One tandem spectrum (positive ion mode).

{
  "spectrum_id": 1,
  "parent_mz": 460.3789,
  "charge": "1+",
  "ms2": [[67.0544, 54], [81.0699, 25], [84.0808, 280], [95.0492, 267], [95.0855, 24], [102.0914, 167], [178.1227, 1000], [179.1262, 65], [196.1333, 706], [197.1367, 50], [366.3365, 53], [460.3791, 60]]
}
C29H50NO3+; most likely C29H49NO3 as [M+H]+. No structure assigned. (p = 0.85). Eluted at 9.6 min.
Fragment ions: 67.0544 C5H7+ | 84.0808 C5H10N+ | 95.0492 C6H7O+ | 102.0914 C5H12NO+ | 178.1227 C11H16NO+ | 196.1333 C11H18NO2+ | 366.3365 C23H44NO2+ loss of C6H6O | 460.3791 C29H50NO3+ precursor

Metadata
Study organism: Alternaria
Mass spectrometer: Q Exactive
Preparation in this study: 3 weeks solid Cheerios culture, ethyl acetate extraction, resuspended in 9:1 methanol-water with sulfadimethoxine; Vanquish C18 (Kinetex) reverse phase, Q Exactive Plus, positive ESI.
Time: 3 weeks
Method: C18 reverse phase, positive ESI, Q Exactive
Extract: ethyl acetate
Material: fungal culture extract
Project: Chemical and Genetic Fungal Diversity
